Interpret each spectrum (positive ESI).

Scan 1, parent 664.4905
55.0545=6% C4H7+
57.0701=46% C4H9+
67.0542=13% C5H7+
69.0698=30% C5H9+
71.0855=43% C5H11+
81.0698=44% C6H9+
83.0855=32% C6H11+
85.1011=34% C6H13+
95.0854=69% C7H11+
97.1010=28% C7H13+
109.1010=39% C8H13+
111.1166=21% C8H15+
123.1165=23% C9H15+
125.1324=8% C9H17+
137.1324=16% C10H17+
151.1479=9% C11H19+
156.1790=7%
207.2103=9% C15H27+
225.2210=19% C15H29O+
268.2623=13% C17H34NO+
299.2570=15% C18H35O3+
523.4714=100% C33H63O4+
Assignment: Lipid: PE 30:0 (C35H70NO8P, [M+H]+). Only the total of carbons and double bonds is known. RT 16.5 min.

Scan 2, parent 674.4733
55.0545=15% C4H7+
57.0700=31% C4H9+
67.0542=36% C5H7+
69.0698=43% C5H9+
71.0854=27% C5H11+
79.0541=14% C6H7+
81.0698=87% C6H9+
83.0854=42% C6H11+
85.1010=18% C6H13+
93.0697=19% C7H9+
95.0854=93% C7H11+
97.1010=30% C7H13+
107.0854=16% C8H11+
109.1010=54% C8H13+
111.1167=20% C8H15+
121.1011=28% C9H13+
123.1167=40% C9H15+
135.1167=22% C10H15+
137.1324=16% C10H17+
151.1479=15% C11H19+
268.2622=15% C17H34NO+
533.4554=100% C34H61O4+
Assignment: Lipid: PE 31:2 (C36H68NO8P, [M+H]+). Sum composition; the individual chains are not resolved. RT 16.3 min.

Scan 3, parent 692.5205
55.0545=8% C4H7+
57.0700=45% C4H9+
67.0543=11% C5H7+
69.0698=29% C5H9+
71.0855=49% C5H11+
81.0697=45% C6H9+
83.0853=41% C6H11+
85.1010=26% C6H13+
95.0854=74% C7H11+
97.1010=37% C7H13+
109.1010=52% C8H13+
111.1167=20% C8H15+
123.1166=28% C9H15+
125.1325=8% C9H17+
137.1324=18% C10H17+
151.1482=8% C11H19+
207.2107=5% C15H27+
239.1327=5%
268.2627=9% C17H34NO+
299.2569=6% C18H35O3+
337.6953=5%
551.5026=100% C35H67O4+
Assignment: Lipid: PE 32:0 (C37H74NO8P, [M+H]+). Only the total of carbons and double bonds is known. RT 16.3 min.

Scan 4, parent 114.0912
55.0181=1% C3H3O+ loss of C3H9N
55.0545=2% C4H7+ loss of C2H5NO
67.0542=2% C5H7+ loss of CH5NO
68.0495=2% C4H6N+ loss of C2H6O
69.0699=15% C5H9+ loss of CH3NO
70.0652=1%
71.0855=1% C5H11+ loss of HNCO
72.0807=2% C4H10N+ loss of C2H2O
79.0542=19% C6H7+ loss of H2O + NH3
86.0963=1% C5H12N+ loss of CO
96.0807=11% C6H10N+ loss of H2O
97.0647=4% C6H9O+ loss of NH3
114.0912=100% C6H12NO+ precursor
Assignment: Composition C6H12NO+; not identified further. RT 16.4 min.

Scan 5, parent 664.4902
55.0545=5% C4H7+
57.0701=60% C4H9+
67.0543=18% C5H7+
69.0699=39% C5H9+
71.0855=56% C5H11+
81.0698=52% C6H9+
83.0854=39% C6H11+
85.1011=41% C6H13+
95.0854=72% C7H11+
97.1011=34% C7H13+
99.0802=3%
109.1011=49% C8H13+
111.1167=22% C8H15+
123.1167=33% C9H15+
125.1324=12% C9H17+
137.1324=17% C10H17+
151.1479=10% C11H19+
207.2105=9% C15H27+
225.2209=18% C15H29O+
268.2630=16% C17H34NO+
299.2572=17% C18H35O3+
523.4717=100% C33H63O4+
Assignment: Lipid: PE 30:0 (C35H70NO8P, [M+H]+). RT 16.3 min.

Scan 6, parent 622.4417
55.0545=6% C4H7+
57.0700=60% C4H9+
67.0544=14% C5H7+
69.0700=19% C5H9+
71.0855=42% C5H11+
81.0698=33% C6H9+
83.0853=38% C6H11+
85.1011=34% C6H13+
95.0854=76% C7H11+
97.1011=27% C7H13+
99.0607=5%
109.1011=84% C8H13+
111.1169=12% C8H15+
123.1168=36% C9H15+
135.1208=6%
137.1324=7% C10H17+
165.1636=6% C12H21+
211.2055=6% C14H27O+
225.2203=14% C15H29O+
226.2152=7%
240.2315=5% C15H30NO+
481.4238=100% C30H57O4+
Assignment: Lipid: PE 27:0 (C32H64NO8P, [M+H]+). Sum composition; the individual chains are not resolved. RT 16.7 min.

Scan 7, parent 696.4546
57.0701=4%
67.0544=4% C5H7+
69.0699=6% C5H9+
71.0856=3%
81.0698=12% C6H9+
83.0854=5% C6H11+
85.1011=3%
93.0700=5% C7H9+
95.0854=14% C7H11+
97.1012=4%
109.1011=7% C8H13+
111.1169=4%
120.9660=95%
121.1011=5% C9H13+
123.1168=5% C9H15+
135.1166=4%
145.9978=5% C2H6NNaO3P+
164.0080=100% C2H8NNaO4P+
337.2725=3%
401.2049=5% C18H35NaO6P+
533.4555=47% C34H61O4+
555.4366=37% C34H60NaO4+
Assignment: Likely formula C36H68NO8P ([M+Na]+, ion C36H68NNaO8P+). Likely class: Glycerophospholipids. RT 16.4 min.

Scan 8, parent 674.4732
55.0545=14% C4H7+
57.0701=29% C4H9+
67.0543=40% C5H7+
69.0699=38% C5H9+
71.0855=24% C5H11+
79.0542=14% C6H7+
81.0334=12% C5H5O+
81.0698=73% C6H9+
83.0854=35% C6H11+
85.1011=18% C6H13+
93.0698=20% C7H9+
95.0854=90% C7H11+
97.1011=30% C7H13+
107.0854=14% C8H11+
109.1011=47% C8H13+
111.1167=19% C8H15+
121.1011=20% C9H13+
123.1167=25% C9H15+
135.1167=18% C10H15+
137.1324=14% C10H17+
268.2629=14% C17H34NO+
533.4560=100% C34H61O4+
Assignment: Lipid: PE 31:2 (C36H68NO8P, [M+H]+). RT 16.5 min.

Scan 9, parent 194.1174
58.0653=17% C3H8N+
76.0024=1%
92.0898=1%
95.1339=1%
133.8910=1%
135.0439=40% C8H7O2+ loss of C3H9N
156.1850=2%
176.1070=4% C11H14NO+ loss of H2O
179.8872=2%
194.1175=100% C11H16NO2+ precursor
Assignment: Likely formula C11H15NO2 ([M+H]+, ion C11H16NO2+). RT 16.5 min.
Ranked candidates for C11H15NO2 [M+H]+: 1,3-Benzodioxolylbutanamine, CCC(N)Cc1ccc2c(c1)OCO2 12%; other 88%

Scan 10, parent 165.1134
50.9995=4%
55.0672=4%
59.0607=10% C2H7N2+
74.0681=4%
83.0603=27% C4H7N2+ loss of C4H6N2
84.0379=4%
94.0848=4%
107.0603=71% C6H7N2+ loss of C2H6N2
119.0859=6%
123.0803=6%
124.0869=33% C6H10N3+ loss of C2H3N
137.0600=11%
147.0801=6%
147.1163=4%
148.0868=100% C8H10N3+ loss of NH3
155.1151=6%
165.1133=70% C8H13N4+ precursor
Assignment: Composition C8H13N4+; not identified further. RT 16.5 min.

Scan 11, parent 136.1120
55.0400=3%
69.9970=3%
71.9158=3%
76.0016=3%
89.9057=3%
96.9345=3%
98.8865=3%
107.0727=4% C7H9N+•
108.0807=9% C7H10N+ loss of C2H4
121.0885=12% C8H11N+•
124.9775=3%
136.1120=100% C9H14N+ precursor
Assignment: Composition C9H14N+; not identified further. RT 16.4 min.

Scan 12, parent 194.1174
58.0653=16% C3H8N+
59.9284=1%
81.9632=1%
127.8531=1%
135.0439=47% C8H7O2+ loss of C3H9N
135.1253=1%
149.0596=2% C9H9O2+ loss of C2H7N
176.1068=5% C11H14NO+ loss of H2O
194.1174=100% C11H16NO2+ precursor
Assignment: Composition C11H16NO2+; not identified further. RT 16.3 min.
Ranked candidates for C11H15NO2 [M+H]+: 1,3-Benzodioxolylbutanamine, CCC(N)Cc1ccc2c(c1)OCO2 30%; other 70%

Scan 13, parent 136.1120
68.9426=2%
76.0074=2%
108.0806=3% C7H10N+ loss of C2H4
109.0106=4%
121.0884=15% C8H11N+•
130.9698=3%
133.1527=2%
136.1119=100% C9H14N+ precursor
Assignment: Composition C9H14N+; not identified further. RT 16.6 min.

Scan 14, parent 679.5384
57.0701=4%
60.0445=2%
69.0699=2%
71.0854=4%
81.0698=5% C6H9+
83.0853=4%
84.0443=3%
85.1010=3%
95.0854=6% C7H11+
97.1011=3%
100.1119=3%
109.1011=4%
123.1169=3%
252.2675=4%
268.2631=2%
270.2777=4%
294.2784=7% C19H36NO+
312.2888=35% C19H38NO2+
381.3839=2%
397.3758=2%
520.5081=14% C34H66NO2+
538.5197=100% C34H68NO3+
Assignment: Likely formula C36H75N2O7P ([M+H]+, ion C36H76N2O7P+). Likely class: Organic phosphoric acids and derivatives. RT 16.4 min.

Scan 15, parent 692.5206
57.0701=47% C4H9+
67.0542=17% C5H7+
69.0700=33% C5H9+
71.0855=54% C5H11+
81.0698=57% C6H9+
83.0854=47% C6H11+
85.1011=34% C6H13+
95.0854=74% C7H11+
97.1011=38% C7H13+
109.1010=41% C8H13+
111.1167=22% C8H15+
123.1166=29% C9H15+
125.1324=8% C9H17+
137.1327=18% C10H17+
151.1483=13% C11H19+
156.1789=8%
208.9148=8%
268.2625=11% C17H34NO+
299.2568=10% C18H35O3+
377.6907=9%
551.5032=100% C35H67O4+
585.5864=9%
Assignment: [M+H]+ of PE 32:0, C37H74NO8P (rule-based lipid annotation). Only the total of carbons and double bonds is known. RT 16.6 min.

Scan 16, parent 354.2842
59.0493=24% C3H7O+
81.0848=5%
87.0440=12% C4H7O2+
101.0959=6% C6H13O+
103.0752=100% C5H11O2+
119.0699=5% C5H11O3+
132.8261=4%
165.1324=4%
236.2291=6%
257.8902=5%
Assignment: Likely formula C17H36O6 ([M+NH4]+, ion C17H40NO6+). Likely class: Organooxygen compounds. RT 16.4 min.
Ranked candidates for C17H36O6 [M+NH4]+: CCCCOCCOCCOCOCCOCCOCCCC 24%; other 76%

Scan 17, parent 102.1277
58.0653=16% C3H8N+ loss of C3H8
59.0732=1%
59.8971=1%
60.0810=3% C3H10N+ loss of C3H6
72.0807=7% C4H10N+ loss of C2H6
74.0600=9%
74.0963=29% C4H12N+ loss of C2H4
102.1276=100% C6H16N+ precursor
Assignment: Likely formula C6H15N ([M+H]+, ion C6H16N+). Likely class: Organonitrogen compounds. RT 16.6 min.
Ranked candidates for C6H15N [M+H]+: Triethylamine, CCN(CC)CC 44%; other 56%

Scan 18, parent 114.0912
55.0181=1% C3H3O+ loss of C3H9N
55.0544=2% C4H7+ loss of C2H5NO
67.0543=2% C5H7+ loss of CH5NO
68.0494=2% C4H6N+ loss of C2H6O
69.0699=14% C5H9+ loss of CH3NO
70.0651=1%
71.0491=1% C4H7O+ loss of C2H5N
71.0855=1% C5H11+ loss of HNCO
72.0807=2% C4H10N+ loss of C2H2O
79.0541=17% C6H7+ loss of H2O + NH3
86.0963=1% C5H12N+ loss of CO
95.0490=1%
96.0806=11% C6H10N+ loss of H2O
97.0646=4% C6H9O+ loss of NH3
114.0912=100% C6H12NO+ precursor
Assignment: Composition C6H12NO+; not identified further. RT 16.6 min.

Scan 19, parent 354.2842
55.0545=4% C4H7+
59.0493=22% C3H7O+
87.0440=10% C4H7O2+
103.0753=100% C5H11O2+
140.9009=5%
235.0264=5%
248.9768=5%
277.7110=5%
Assignment: Likely formula C17H36O6 ([M+NH4]+, ion C17H40NO6+). Likely class: Organooxygen compounds. RT 16.6 min.
Ranked candidates for C17H36O6 [M+NH4]+: CCCCOCCOCCOCOCCOCCOCCCC 24%; other 76%

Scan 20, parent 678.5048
55.0545=6% C4H7+
57.0701=56% C4H9+
67.0543=18% C5H7+
69.0698=35% C5H9+
71.0855=51% C5H11+
81.0698=34% C6H9+
83.0854=42% C6H11+
85.1010=39% C6H13+
95.0854=57% C7H11+
97.1011=32% C7H13+
109.1010=51% C8H13+
111.1167=15% C8H15+
123.1167=32% C9H15+
131.8706=6%
135.1236=9%
137.1322=11% C10H17+
155.1153=7%
239.2360=14% C16H31O+
268.2630=14% C17H34NO+
299.2578=11% C18H35O3+
313.2711=6%
537.4874=100% C34H65O4+
Assignment: [M+H]+ of PE 31:0, C36H72NO8P (rule-based lipid annotation). Only the total of carbons and double bonds is known. RT 16.3 min.

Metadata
Organism: Bacteroides thetaiotaomicron
Sample metadata: method: positive mode, data-dependent MS2; genotype: wild type; treatment: alkyne palmitic acid; strain: VPI-5482
Project: Labeled B. thetaiotaomicron sphingolipids and host systems
